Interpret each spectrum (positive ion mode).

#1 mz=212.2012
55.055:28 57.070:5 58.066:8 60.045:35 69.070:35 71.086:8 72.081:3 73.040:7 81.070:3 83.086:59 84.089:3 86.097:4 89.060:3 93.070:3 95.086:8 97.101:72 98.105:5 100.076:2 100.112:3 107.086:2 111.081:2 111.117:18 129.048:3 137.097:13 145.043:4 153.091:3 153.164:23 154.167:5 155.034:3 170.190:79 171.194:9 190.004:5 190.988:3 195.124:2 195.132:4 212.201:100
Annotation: The ion is C13H26NO+. (p = 1.00). RT = 8.3 min.
Peak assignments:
  55.055: C4H7+
  57.070: C4H9+
  58.066: C3H8N+
  60.045: C2H6NO+
  69.070: C5H9+
  71.086: C5H11+
  72.081: C4H10N+
  81.070: C6H9+
  83.086: C6H11+
  86.097: C5H12N+
  95.086: C7H11+
  97.101: C7H13+
  100.112: C6H14N+
  111.117: C8H15+
  153.164: C11H21+ (C2H5NO lost)
  170.190: C11H24N+ (C2H2O lost)
  212.201: precursor

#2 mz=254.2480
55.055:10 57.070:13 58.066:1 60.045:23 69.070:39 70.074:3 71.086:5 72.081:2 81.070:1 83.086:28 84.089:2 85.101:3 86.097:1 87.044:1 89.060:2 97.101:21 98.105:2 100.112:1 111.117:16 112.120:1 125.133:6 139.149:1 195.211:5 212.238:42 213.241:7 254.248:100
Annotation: Likely formula C16H31NO ([M+H]+, ion C16H32NO+). (p = 0.82). RT = 8.3 min.
Peak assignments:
  55.055: C4H7+
  57.070: C4H9+
  60.045: C2H6NO+
  69.070: C5H9+
  71.086: C5H11+
  72.081: C4H10N+
  83.086: C6H11+
  85.101: C6H13+
  97.101: C7H13+
  111.117: C8H15+
  125.133: C9H17+
  195.211: C14H27+ (C2H5NO lost)
  212.238: C14H30N+ (C2H2O lost)
  254.248: precursor

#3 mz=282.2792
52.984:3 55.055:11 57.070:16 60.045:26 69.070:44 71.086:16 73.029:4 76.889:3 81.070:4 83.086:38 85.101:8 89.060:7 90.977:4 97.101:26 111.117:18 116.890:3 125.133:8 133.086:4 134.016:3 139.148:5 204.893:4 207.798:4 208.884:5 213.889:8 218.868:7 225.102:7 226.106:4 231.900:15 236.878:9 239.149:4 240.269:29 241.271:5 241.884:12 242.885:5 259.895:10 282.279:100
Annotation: The ion is C18H36NO+. (p = 1.00). RT = 8.4 min.
Peak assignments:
  55.055: C4H7+
  57.070: C4H9+
  60.045: C2H6NO+
  69.070: C5H9+
  71.086: C5H11+
  81.070: C6H9+
  83.086: C6H11+
  85.101: C6H13+
  97.101: C7H13+
  111.117: C8H15+
  125.133: C9H17+
  139.148: C10H19+
  240.269: C16H34N+ (C2H2O lost)
  282.279: precursor
Structure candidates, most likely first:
  N-[(E)-hexadec-2-enyl]acetamide, CCCCCCCCCCCCCC=CCNC(C)=O as [M+H]+, p=0.41
  N-[(2S,3R)-3-hydroxyhexadecan-2-yl]acetamide, CCCCCCCCCCCCCC(O)C(C)NC(C)=O as [M+H-H2O]+, p=0.08
  none of these, p=0.51

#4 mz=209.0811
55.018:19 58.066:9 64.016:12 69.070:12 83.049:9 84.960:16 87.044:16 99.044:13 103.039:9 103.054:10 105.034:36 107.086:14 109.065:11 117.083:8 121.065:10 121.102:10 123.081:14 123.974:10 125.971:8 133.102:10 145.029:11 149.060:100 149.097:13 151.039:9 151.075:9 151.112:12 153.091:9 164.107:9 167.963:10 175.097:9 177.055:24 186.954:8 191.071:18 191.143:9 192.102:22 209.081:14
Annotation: The ion is C11H13O4+. (p = 1.00). RT = 9.2 min.
Peak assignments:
  55.018: C3H3O+
  69.070: C5H9+
  83.049: C5H7O+
  87.044: C4H7O2+
  99.044: C5H7O2+
  103.039: C4H7O3+
  103.054: C8H7+
  105.034: C7H5O+
  107.086: C8H11+
  109.065: C7H9O+
  121.065: C8H9O+ (C3H4O3 lost)
  121.102: C9H13+ (C2O4 lost)
  123.081: C8H11O+ (C3H2O3 lost)
  145.029: C9H5O2+ (C2H8O2 lost)
  149.060: C9H9O2+ (C2H4O2 lost)
  151.039: C8H7O3+ (C3H6O lost)
  151.075: C9H11O2+ (C2H2O2 lost)
  153.091: C9H13O2+ (C2O2 lost)
  177.055: C10H9O3+ (CH4O lost)
  191.071: C11H11O3+ (H2O lost)
  209.081: precursor

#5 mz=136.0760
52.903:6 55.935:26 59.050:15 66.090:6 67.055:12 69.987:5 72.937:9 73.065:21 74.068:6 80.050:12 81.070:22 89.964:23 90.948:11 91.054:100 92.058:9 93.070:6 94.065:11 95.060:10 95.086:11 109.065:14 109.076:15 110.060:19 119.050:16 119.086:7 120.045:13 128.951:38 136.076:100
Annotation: The ion is C8H10NO+. (p = 0.98). RT = 9.3 min.
Peak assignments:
  59.050: C3H7O+ (C5H3N lost)
  67.055: C5H7+ (C3H3NO lost)
  80.050: C5H6N+ (C3H4O lost)
  81.070: C6H9+ (C2HNO lost)
  91.054: C7H7+ (CH3NO lost)
  93.070: C7H9+ (HNCO lost)
  94.065: C6H8N+ (C2H2O lost)
  109.065: C7H9O+ (HCN lost)
  110.060: C6H8NO+ (C2H2 lost)
  119.050: C8H7O+ (NH3 lost)
  120.045: C7H6NO+ (CH4 lost)
  136.076: precursor

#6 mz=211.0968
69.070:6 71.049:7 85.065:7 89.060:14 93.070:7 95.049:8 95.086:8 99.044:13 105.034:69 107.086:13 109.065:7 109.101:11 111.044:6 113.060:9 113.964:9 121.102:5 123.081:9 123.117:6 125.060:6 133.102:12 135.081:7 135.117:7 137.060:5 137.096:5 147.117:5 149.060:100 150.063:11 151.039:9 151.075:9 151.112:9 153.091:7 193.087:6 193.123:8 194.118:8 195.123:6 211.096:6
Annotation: The ion is C11H15O4+. Likely class: Benzene and substituted derivatives. (p = 1.00). RT = 9.5 min.
Peak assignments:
  69.070: C5H9+
  71.049: C4H7O+
  85.065: C5H9O+
  89.060: C4H9O2+
  93.070: C7H9+
  95.049: C6H7O+
  95.086: C7H11+
  99.044: C5H7O2+
  105.034: C7H5O+
  107.086: C8H11+
  109.065: C7H9O+
  109.101: C8H13+
  111.044: C6H7O2+
  113.060: C6H9O2+ (C5H6O2 lost)
  121.102: C9H13+ (C2H2O4 lost)
  123.081: C8H11O+ (C3H4O3 lost)
  123.117: C9H15+ (C2O4 lost)
  125.060: C7H9O2+ (C4H6O2 lost)
  133.102: C10H13+ (CH2O4 lost)
  135.081: C9H11O+ (C2H4O3 lost)
  137.060: C8H9O2+ (C3H6O2 lost)
  137.096: C9H13O+ (C2H2O3 lost)
  149.060: C9H9O2+ (C2H6O2 lost)
  151.039: C8H7O3+ (C3H8O lost)
  151.075: C9H11O2+ (C2H4O2 lost)
  153.091: C9H13O2+ (C2H2O2 lost)
  193.087: C11H13O3+ (H2O lost)
  211.096: precursor

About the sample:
Sample origin: Homo sapiens
Mass spectrometer: Q Exactive
Study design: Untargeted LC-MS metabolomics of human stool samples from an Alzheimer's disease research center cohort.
Run details: material: stool
Study: U19 Stanford ADRC Samples
